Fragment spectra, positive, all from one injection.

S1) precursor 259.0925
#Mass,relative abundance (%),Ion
70.0659,16,C4H8N+ (loss of C6H7NO6)
72.0816,6,C4H10N+ (loss of C6H5NO6)
74.0609,4,C3H8NO+ (loss of C7H7NO5)
84.0451,100,C4H6NO+ (loss of C6H9NO5)
84.0815,8,C5H10N+ (loss of C5H5NO6)
85.0484,5,
86.0607,11,C4H8NO+ (loss of C6H7NO5)
86.0972,8,C5H12N+ (loss of C5H3NO6)
97.0290,5,C5H5O2+ (loss of C5H10N2O4)
98.0606,9,C5H8NO+ (loss of C5H7NO5)
102.0555,13,C4H8NO2+ (loss of C6H7NO4)
112.0760,4,C6H10NO+ (loss of C4H5NO5)
113.0714,4,C5H9N2O+ (loss of C5H6O5)
114.0553,7,C5H8NO2+ (loss of C5H7NO4)
114.0917,5,C6H12NO+ (loss of C4H3NO5)
115.0871,5,C5H11N2O+ (loss of C5H4O5)
116.0710,25,C5H10NO2+ (loss of C5H5NO4)
126.0551,5,C6H8NO2+ (loss of C4H7NO4)
126.0916,9,C7H12NO+ (loss of C3H3NO5)
129.0662,5,C5H9N2O2+ (loss of C5H6O4)
130.0501,55,C5H8NO3+ (loss of C5H7NO3)
136.0758,4,C8H10NO+ (loss of C2H5NO5)
140.0708,12,C7H10NO2+ (loss of C3H5NO4)
144.0655,6,C6H10NO3+ (loss of C4H5NO3)
148.0605,27,C5H10NO4+ (loss of C5H5NO2)
154.1227,5,
167.0819,5,C8H11N2O2+ (loss of C2H4O4)
183.0555,5,
195.0766,10,C9H11N2O3+ (loss of CH2O2 + H2O)
201.0660,23,
213.0866,6,
214.1076,11,
239.1030,6,
241.0817,11,
242.1049,4,
257.2669,12,
-> The ion is C10H15N2O6+. Likely class: Carboxylic acids and derivatives. RT 1.3 min.

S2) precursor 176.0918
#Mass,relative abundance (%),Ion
56.0504,12,C3H6N+ (loss of C4H8O4)
60.0453,13,C2H6NO+ (loss of C5H8O3)
70.0296,13,C3H4NO+ (loss of C4H10O3)
70.0659,32,C4H8N+ (loss of C3H6O4)
71.0499,16,C4H7O+ (loss of C3H7NO3)
72.0452,18,C3H6NO+ (loss of C4H8O3)
74.0608,41,C3H8NO+ (loss of C4H6O3)
84.0451,15,C4H6NO+ (loss of C3H8O3)
86.0608,15,C4H8NO+ (loss of C3H6O3)
86.0971,82,C5H12N+ (loss of C2H2O4)
87.0559,20,
88.0399,60,C3H6NO2+ (loss of C4H8O2)
88.0763,21,C4H10NO+ (loss of C3H4O3)
96.0449,24,C5H6NO+ (loss of C2H8O3)
98.0606,24,C5H8NO+ (loss of C2H6O3)
102.0555,100,C4H8NO2+ (loss of C3H6O2)
114.0553,29,C5H8NO2+ (loss of C2H6O2)
115.0393,15,C5H7O3+ (loss of C2H7NO)
116.0709,60,C5H10NO2+ (loss of C2H4O2)
129.1024,13,
130.0501,41,C5H8NO3+ (loss of C2H6O)
130.0865,60,C6H12NO2+ (loss of CH2O2)
132.0656,17,C5H10NO3+ (loss of C2H4O)
132.1020,27,C6H14NO2+ (loss of CO2)
133.0608,34,
134.0450,15,C4H8NO4+ (loss of C3H6)
134.0813,84,C5H12NO3+ (loss of C2H2O)
136.0758,19,
140.0708,13,C7H10NO2+ (loss of 2 H2O)
149.0234,18,
156.0114,16,
156.0655,15,
158.0451,37,
158.0602,21,
158.0812,78,C7H12NO3+ (loss of H2O)
174.0763,28,
-> Ion C7H14NO4+, likely [M+H]+ of C7H13NO4; structure open. Likely class: Carboxylic acids and derivatives. RT 1.3 min.

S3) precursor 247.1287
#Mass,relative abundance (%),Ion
58.0660,22,C3H8N+ (loss of C7H11NO5)
74.0608,6,C3H8NO+ (loss of C7H11NO4)
76.0764,44,C3H10NO+ (loss of C7H9NO4)
84.0450,7,C4H6NO+ (loss of C6H13NO4)
124.0759,8,C7H10NO+ (loss of C3H9NO4)
130.0500,66,C5H8NO3+ (loss of C5H11NO2)
131.0535,5,
140.0708,10,C7H10NO2+ (loss of C3H9NO3)
142.0864,100,C7H12NO2+ (loss of C3H7NO3)
143.0898,8,
172.0605,6,C7H10NO4+ (loss of C3H9NO)
183.1131,5,C9H15N2O2+ (loss of CH2O2 + H2O)
187.1079,19,C8H15N2O3+ (loss of C2H4O2)
188.0919,7,C8H14NO4+ (loss of C2H5NO)
205.1184,10,C8H17N2O4+ (loss of C2H2O)
211.1076,13,C10H15N2O3+ (loss of 2 H2O)
229.1184,14,C10H17N2O4+ (loss of H2O)
-> Ion C10H19N2O5+, likely [M+H]+ of C10H18N2O5; structure open. Likely class: Carboxylic acids and derivatives. RT 1.4 min.

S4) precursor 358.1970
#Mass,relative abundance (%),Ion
70.0659,14,C4H8N+
72.0815,17,C4H10N+
86.0971,100,C5H12N+
87.1003,5,
88.0221,7,
116.0533,37,
116.0709,91,C5H10NO2+
117.0744,4,
229.9730,11,
-> Ion C16H28N3O6+, likely [M+H]+ of C16H27N3O6; structure open. Likely class: Carboxylic acids and derivatives. RT 1.3 min.
Structure candidates for C16H27N3O6 [M+H]+, most likely first: CCC(C)C(NC(=O)C(CO)NC(C)=O)C(=O)N1CCCC1C(=O)O (in silico) (12%); none of these (88%)

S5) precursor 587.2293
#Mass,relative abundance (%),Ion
126.0552,38,C6H8NO2+
138.0551,100,C7H8NO2+
139.0587,7,
144.0656,20,C6H10NO3+
168.0657,58,C8H10NO3+
169.0692,4,
186.0763,60,C8H12NO4+
187.0796,4,
276.1079,40,C11H18NO7+
277.1114,5,
327.2896,5,
-> The ion is C22H39N2O16+. Likely class: Organooxygen compounds. RT 1.3 min.

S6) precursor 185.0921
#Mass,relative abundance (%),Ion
58.0660,2,C3H8N+ (loss of C5H5NO3)
60.0453,14,C2H6NO+ (loss of C6H7NO2)
70.0659,52,C4H8N+ (loss of C4H5NO3)
84.0451,8,C4H6NO+ (loss of C4H7NO2)
96.0450,2,C5H6NO+ (loss of C3H7NO2)
98.0605,11,C5H8NO+ (loss of C3H5NO2)
112.0762,3,C6H10NO+ (loss of C2H3NO2)
115.0870,17,C5H11N2O+ (loss of C3H2O2)
125.0711,9,C6H9N2O+ (loss of C2H4O2)
126.0374,7,
126.0552,13,C6H8NO2+ (loss of C2H5NO)
128.0344,3,C5H6NO3+ (loss of C3H7N)
128.0457,5,
137.0710,12,C7H9N2O+ (loss of CH4O2)
138.0551,33,C7H8NO2+ (loss of CH5NO)
139.0866,9,C7H11N2O+ (loss of CH2O2)
140.0708,6,C7H10NO2+ (loss of CH3NO)
144.0657,19,C6H10NO3+ (loss of C2H3N)
149.0716,3,C8H9N2O+ (loss of 2 H2O)
157.0974,24,C7H13N2O2+ (loss of CO)
162.0549,3,
167.0816,11,C8H11N2O2+ (loss of H2O)
168.0658,9,C8H10NO3+ (loss of NH3)
183.1128,2,
185.0923,100,precursor
-> The ion is C8H13N2O3+. RT 1.4 min.

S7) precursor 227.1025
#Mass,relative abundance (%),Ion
55.0551,10,C4H7+ (loss of C6H8N2O4)
67.0550,13,C5H7+ (loss of C5H8N2O4)
69.0707,19,C5H9+ (loss of C5H6N2O4)
70.0659,98,C4H8N+ (loss of C6H7NO4)
81.0706,26,C6H9+ (loss of C4H6N2O4)
83.0862,33,C6H11+ (loss of C4H4N2O4)
84.0450,33,C4H6NO+ (loss of C6H9NO3)
86.0971,22,C5H12N+ (loss of C5H3NO4)
93.0704,11,C7H9+ (loss of C3H6N2O4)
95.0861,49,C7H11+ (loss of C3H4N2O4)
97.0652,11,C6H9O+ (loss of C4H6N2O3)
97.1016,21,C7H13+ (loss of C3H2N2O4)
107.0860,11,C8H11+ (loss of C2H4N2O4)
109.1016,29,C8H13+ (loss of C2H2N2O4)
111.0810,11,C7H11O+ (loss of C3H4N2O3)
116.0709,12,C5H10NO2+ (loss of C5H5NO2)
121.1014,10,C9H13+ (loss of CH2N2O4)
130.0502,24,C5H8NO3+ (loss of C5H7NO)
133.1013,9,
140.0706,28,C7H10NO2+ (loss of C3H5NO2)
141.1022,32,C7H13N2O+ (loss of C3H2O3)
163.1482,20,
169.0971,30,C8H13N2O2+ (loss of C2H2O2)
175.1481,22,
180.1748,37,
181.0973,85,C9H13N2O2+ (loss of CH2O2)
185.0920,22,C8H13N2O3+ (loss of C2H2O)
185.1279,10,
208.0974,12,
208.1697,10,
209.0922,100,C10H13N2O3+ (loss of H2O)
210.0761,19,C10H12NO4+ (loss of NH3)
210.0955,12,
211.1078,66,
212.0376,14,
227.1030,29,precursor
-> Ion C10H15N2O4+, likely [M+H]+ of C10H14N2O4; structure open. RT 1.3 min.
Structure candidates for C10H14N2O4 [M+H]+, most likely first: Cyclo(Pro-Glu), O=C(O)CCC1NC(=O)C2CCCN2C1=O (21%); CC1=NC(C(=O)N2CCCC2C(=O)O)CO1 (4%); none of these (75%)

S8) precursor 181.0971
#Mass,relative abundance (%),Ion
70.0659,11,C4H8N+ (loss of C5H5NO2)
81.0342,4,C5H5O+ (loss of C4H8N2O)
86.0606,5,C4H8NO+ (loss of C5H5NO)
88.0224,5,
98.0604,5,C5H8NO+ (loss of C4H5NO)
116.0533,15,
121.0651,100,C8H9O+ (loss of CH4N2O)
122.0682,9,
125.0711,7,C6H9N2O+ (loss of C3H4O)
135.0918,13,C8H11N2+ (loss of CH2O2)
136.0760,7,C8H10NO+ (loss of CH3NO)
137.1075,8,C8H13N2+ (loss of CO2)
138.0553,19,C7H8NO2+ (loss of C2H5N)
138.0917,15,C8H12NO+ (loss of HNCO)
139.0865,15,C7H11N2O+ (loss of C2H2O)
140.0344,11,
153.1025,13,C8H13N2O+ (loss of CO)
163.0866,23,C9H11N2O+ (loss of H2O)
164.0706,9,C9H10NO2+ (loss of NH3)
166.0325,5,
179.1185,5,
181.0972,86,precursor
-> The ion is C9H13N2O2+. Possibly formed in the source. RT 1.4 min.

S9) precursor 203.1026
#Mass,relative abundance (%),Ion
60.0453,12,C2H6NO+ (loss of C6H9NO3)
74.0608,10,C3H8NO+ (loss of C5H7NO3)
84.0450,30,C4H6NO+ (loss of C4H9NO3)
86.0607,35,C4H8NO+ (loss of C4H7NO3)
86.0971,17,C5H12N+ (loss of C3H3NO4)
90.0555,22,C3H8NO2+ (loss of C5H7NO2)
98.0606,27,C5H8NO+ (loss of C3H7NO3)
99.0445,6,C5H7O2+ (loss of C3H8N2O2)
102.0554,16,C4H8NO2+ (loss of C4H7NO2)
114.0553,34,C5H8NO2+ (loss of C3H7NO2)
115.0505,6,C4H7N2O2+ (loss of C4H8O2)
116.0708,9,C5H10NO2+ (loss of C3H5NO2)
116.1073,6,C6H14NO+ (loss of C2HNO3)
125.0713,9,C6H9N2O+ (loss of C2H6O3)
126.0552,24,C6H8NO2+ (loss of C2H7NO2)
130.0501,45,C5H8NO3+ (loss of C3H7NO)
134.0814,8,C5H12NO3+ (loss of C3H3NO)
138.0551,21,C7H8NO2+ (loss of CH7NO2)
143.0450,7,C5H7N2O3+ (loss of C3H8O)
143.0813,7,C6H11N2O2+ (loss of C2H4O2)
144.0656,100,C6H10NO3+ (loss of C2H5NO)
147.0765,6,C5H11N2O3+ (loss of C3H4O)
155.0452,8,C6H7N2O3+ (loss of C2H8O)
155.1180,6,
158.0812,7,C7H12NO3+ (loss of CH3NO)
158.1180,8,
161.0921,9,C6H13N2O3+ (loss of C2H2O)
162.0762,22,C6H12NO4+ (loss of C2H3N)
172.0395,9,
173.1285,9,
184.0969,6,
185.0560,12,
186.0762,12,C8H12NO4+ (loss of NH3)
186.1126,6,
190.0501,9,
201.1240,7,
-> The ion is C8H15N2O4+. RT 1.3 min.

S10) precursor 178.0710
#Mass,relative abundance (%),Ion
55.0552,5,C4H7+ (loss of C2H5NO5)
57.0344,5,C3H5O+ (loss of C3H7NO4)
60.0453,8,C2H6NO+ (loss of C4H6O4)
68.0503,15,C4H6N+ (loss of C2H6O5)
69.0343,26,C4H5O+ (loss of C2H7NO4)
70.0659,20,C4H8N+ (loss of C2H4O5)
71.0500,7,C4H7O+ (loss of C2H5NO4)
80.0502,8,C5H6N+ (loss of CH6O5)
81.0342,7,C5H5O+ (loss of CH7NO4)
84.0451,5,C4H6NO+ (loss of C2H6O4)
86.0243,11,C3H4NO2+ (loss of C3H8O3)
88.0763,5,C4H10NO+ (loss of C2H2O4)
90.0556,5,C3H8NO2+ (loss of C3H4O3)
96.0450,10,C5H6NO+ (loss of CH6O4)
98.0605,25,C5H8NO+ (loss of CH4O4)
99.0446,8,C5H7O2+ (loss of CH5NO3)
112.0397,9,C5H6NO2+ (loss of CH6O3)
114.0553,10,C5H8NO2+ (loss of CH2O2 + H2O)
124.0396,9,C6H6NO2+ (loss of 3 H2O)
130.0865,11,
132.0657,7,C5H10NO3+ (loss of CH2O2)
134.0812,5,C5H12NO3+ (loss of CO2)
136.0759,5,
137.0459,100,C4H9O5+ (loss of C2H3N)
138.0550,7,
142.0500,8,C6H8NO3+ (loss of 2 H2O)
160.0606,22,C6H10NO4+ (loss of H2O)
178.0728,66,precursor
-> The ion is C6H12NO5+. RT 1.5 min.

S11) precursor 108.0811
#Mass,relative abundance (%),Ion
60.0453,8,
67.0550,4,C5H7+ (loss of C2H3N)
93.0578,96,C6H7N+•
94.0611,5,
108.0812,100,precursor
-> Ion C7H10N+, likely [M+H]+ of C7H9N; structure open. RT 1.3 min.
Structure candidates for C7H9N [M+H]+, most likely first: N-Methylaniline, CNc1ccccc1 (10%); 4-ethylpyridine, CCc1ccncc1 (6%); o-Toluidine, Cc1ccccc1N (6%); 3-ethylpyridine, CCc1cccnc1 (5%); none of these (73%)

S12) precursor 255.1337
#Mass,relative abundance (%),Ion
82.0658,11,C5H8N+ (loss of C7H11NO4)
83.0863,6,C6H11+ (loss of C6H8N2O4)
84.0451,14,C4H6NO+ (loss of C8H13NO3)
84.0815,33,C5H10N+ (loss of C7H9NO4)
85.0290,10,C4H5O2+ (loss of C8H14N2O2)
89.0601,9,C4H9O2+ (loss of C8H10N2O2)
97.0289,100,C5H5O2+ (loss of C7H14N2O2)
98.0606,6,C5H8NO+ (loss of C7H11NO3)
109.0287,8,C6H5O2+ (loss of C6H14N2O2)
114.0554,10,C5H8NO2+ (loss of C7H11NO2)
123.0556,56,C6H7N2O+ (loss of C6H12O3)
124.0761,11,C7H10NO+ (loss of C5H9NO3)
126.0916,47,C7H12NO+ (loss of C5H7NO3)
127.0390,9,C6H7O3+ (loss of C6H12N2O)
130.0501,35,C5H8NO3+ (loss of C7H11NO)
133.0860,6,C6H13O3+ (loss of C6H6N2O)
137.0457,8,
138.0553,6,C7H8NO2+ (loss of C5H11NO2)
140.0710,7,C7H10NO2+ (loss of C5H9NO2)
142.0500,17,C6H8NO3+ (loss of C6H11NO)
149.1073,8,C9H13N2+ (loss of C3H6O4)
150.0915,32,C9H12NO+ (loss of C3H7NO3)
164.0705,7,C9H10NO2+ (loss of C3H9NO2)
167.1181,82,C9H15N2O+ (loss of C3H4O3)
168.1215,8,
192.0656,16,C10H10NO3+ (loss of C2H9NO)
194.0814,7,C10H12NO3+ (loss of C2H7NO)
209.1287,45,C11H17N2O2+ (loss of CH2O2)
210.1318,7,
213.1236,17,C10H17N2O3+ (loss of C2H2O)
218.0823,5,
236.0917,10,
237.1235,9,C12H17N2O3+ (loss of H2O)
238.0712,18,
253.1172,6,
255.1344,9,precursor
-> Ion C12H19N2O4+, likely [M+H]+ of C12H18N2O4; structure open. Likely class: Carboxylic acids and derivatives. RT 1.4 min.

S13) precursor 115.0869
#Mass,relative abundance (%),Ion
59.9912,11,
62.0247,5,
70.0659,100,C4H8N+ (loss of CH3NO)
71.0299,12,
71.0499,7,C4H7O+ (loss of CH4N2)
72.0816,4,C4H10N+ (loss of HNCO)
73.0476,13,
74.0608,8,C3H8NO+ (loss of C2H3N)
88.0222,14,
97.0765,5,C5H9N2+ (loss of H2O)
98.0606,8,C5H8NO+ (loss of NH3)
115.0870,26,precursor
-> The ion is C5H11N2O+. Possibly formed in the source. RT 1.5 min.

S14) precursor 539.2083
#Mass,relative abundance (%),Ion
57.0708,12,C4H9+
67.0550,4,C5H7+
69.0707,7,C5H9+
71.0863,10,C5H11+
81.0706,11,C6H9+
83.0862,7,C6H11+
84.0450,10,C4H6NO+
85.1018,6,C6H13+
95.0861,14,C7H11+
97.1017,6,C7H13+
108.0448,14,C6H6NO+
109.1016,8,C8H13+
123.1172,6,C9H15+
126.0552,100,C6H8NO2+
127.0587,6,
138.0551,23,C7H8NO2+
150.0552,5,C8H8NO2+
155.0103,5,C5H3N2O4+
168.0656,68,C8H10NO3+
169.0692,5,
186.0763,8,C8H12NO4+
204.0870,5,C8H14NO5+
210.0763,6,C10H12NO4+
228.0868,10,C10H14NO5+
318.1187,12,C13H20NO8+
-> Ion C21H35N2O14+, likely [M+H]+ of C21H34N2O14; structure open. Likely class: Organooxygen compounds. RT 1.3 min.
Structure candidates for C21H34N2O14 [M+H]+, most likely first: (DAG)(NAM)-None, CC(=O)NC1C(OC2C(CO)OC(O)C(NC(C)=O)C2OC(C)C(=O)O)OC(COC(C)=O)C(O)C1O (12%); CC(=O)NC1C(O)OC(CO)C(OC2OC(COC(C)=O)C(O)C(OC(C)C(=O)O)C2NC(C)=O)C1O (in silico) (8%); (NAG)(DAM)-None, CC(=O)NC1C(OC2C(COC(C)=O)OC(O)C(NC(C)=O)C2OC(C)C(=O)O)OC(CO)C(O)C1O (5%); none of these (75%)

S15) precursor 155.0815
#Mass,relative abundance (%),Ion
70.0659,9,C4H8N+ (loss of C3H3NO2)
82.0659,2,C5H8N+ (loss of C2H3NO2)
84.0814,4,C5H10N+ (loss of C2HNO2)
85.0403,2,C3H5N2O+ (loss of C4H6O)
86.0608,2,C4H8NO+ (loss of C3H3NO)
87.0560,2,C3H7N2O+ (loss of C4H4O)
95.0610,2,C5H7N2+ (loss of C2H4O2)
95.0860,2,
97.0653,7,C6H9O+ (loss of CH2N2O)
98.0606,4,C5H8NO+ (loss of C2H3NO)
99.0923,2,C5H11N2+ (loss of C2O2)
107.0607,2,C6H7N2+ (loss of CH4O2)
109.0527,2,
109.0763,2,C6H9N2+ (loss of CH2O2)
109.1016,2,
110.0605,5,C6H8NO+ (loss of CH3NO)
111.0558,2,C5H7N2O+ (loss of C2H4O)
112.0761,2,C6H10NO+ (loss of HNCO)
113.0348,3,C4H5N2O2+ (loss of C3H6)
113.9641,2,
114.0555,2,C5H8NO2+ (loss of C2H3N)
114.0917,2,
115.0872,2,
125.0713,3,C6H9N2O+ (loss of CH2O)
126.0916,5,
127.0869,9,C6H11N2O+ (loss of CO)
128.0706,2,C6H10NO2+ (loss of HCN)
135.0917,3,
135.1172,3,
137.0711,17,C7H9N2O+ (loss of H2O)
138.0551,39,C7H8NO2+ (loss of NH3)
139.0757,2,
153.0411,2,
153.1023,5,
153.1276,6,
155.0816,100,precursor
-> The ion is C7H11N2O2+. RT 1.4 min.

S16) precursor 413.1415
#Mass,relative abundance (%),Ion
116.0532,12,
120.0658,25,C4H10NO3+
136.0619,100,C5H6N5+
137.0663,4,
162.0412,93,
163.0455,5,
172.1154,8,
281.0993,59,
282.1022,10,
395.3672,4,
-> Level 3: C15H20N6O8 | [M+H]+ | N6-Threonylcarbamoyladenosine or isomer | n1(C2OC(CO)C(O)C2O)cnc2c(NC(=O)NC(C(=O)O)C(C)O)ncnc21. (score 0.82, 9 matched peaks). RT 1.3 min.

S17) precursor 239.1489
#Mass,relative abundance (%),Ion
59.0501,49,C3H7O+ (loss of C7H16O5)
89.0604,100,C4H9O2+ (loss of C6H14O4)
102.1283,8,
103.0759,73,C5H11O2+ (loss of C5H12O4)
109.0288,9,C6H5O2+ (loss of C4H18O4)
133.0861,29,C6H13O3+ (loss of C4H10O3)
142.0504,4,
147.1018,11,C7H15O3+ (loss of C3H8O3)
150.1028,6,
152.0817,5,
154.0498,6,
163.0506,4,
164.0706,5,
181.0611,10,
192.0658,11,
192.1136,8,
-> Ion C10H23O6+, likely [M+H]+ of C10H22O6; structure open. RT 1.4 min.
Structure candidates for C10H22O6 [M+H]+, most likely first: COCCOCCOCCOCCOOC (5%); pentaethylene glycol, OCCOCCOCCOCCOCCO (5%); COCCOCCOCOCCOCCO (in silico) (4%); none of these (86%)

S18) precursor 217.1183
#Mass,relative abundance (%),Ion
70.0659,39,C4H8N+ (loss of C5H9NO4)
72.0816,7,C4H10N+ (loss of C5H7NO4)
84.0451,7,C4H6NO+ (loss of C5H11NO3)
86.0607,15,C4H8NO+ (loss of C5H9NO3)
112.0761,100,C6H10NO+ (loss of C3H7NO3)
113.0794,7,
115.0870,9,C5H11N2O+ (loss of C4H6O3)
116.0709,17,C5H10NO2+ (loss of C4H7NO2)
126.0553,5,C6H8NO2+ (loss of C3H9NO2)
126.0916,15,C7H12NO+ (loss of C2H5NO3)
129.1023,6,C6H13N2O+ (loss of C3H4O3)
130.0501,16,C5H8NO3+ (loss of C4H9NO)
144.0656,5,C6H10NO3+ (loss of C3H7NO)
154.0863,12,C8H12NO2+ (loss of CH5NO2)
157.0972,13,C7H13N2O2+ (loss of C2H4O2)
158.0604,6,
158.0811,7,C7H12NO3+ (loss of C2H5NO)
169.0609,14,C7H9N2O3+ (loss of C2H8O)
170.0645,4,
173.0925,6,C7H13N2O3+ (loss of C2H4O)
175.1079,21,C7H15N2O3+ (loss of C2H2O)
199.0711,7,
200.0919,12,C9H14NO4+ (loss of NH3)
-> Ion C9H17N2O4+, likely [M+H]+ of C9H16N2O4; structure open. Likely class: Carboxylic acids and derivatives. RT 1.3 min.
Structure candidates for C9H16N2O4 [M+H]+, most likely first: 2,5-Bis(acetylamino)pentanoic acid, CC(=O)NCCCC(NC(C)=O)C(=O)O (30%); none of these (70%)

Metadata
Source: Streptomyces nojiriensis
MS platform: Q Exactive HF
This injection: genotype: wild type; genome: CP071139; strain: JCM 3382; material: culture extract
Project: LC-MS/MS analaysis of Streptomyces nojiriensis JCM 3382 for secondary metabolite screening
Keywords: Streptomyces nojiriensis JCM 3382, antibiotics, nojirimycin, biosynthetic gene cluster, secondary metabolism, comparative genomics
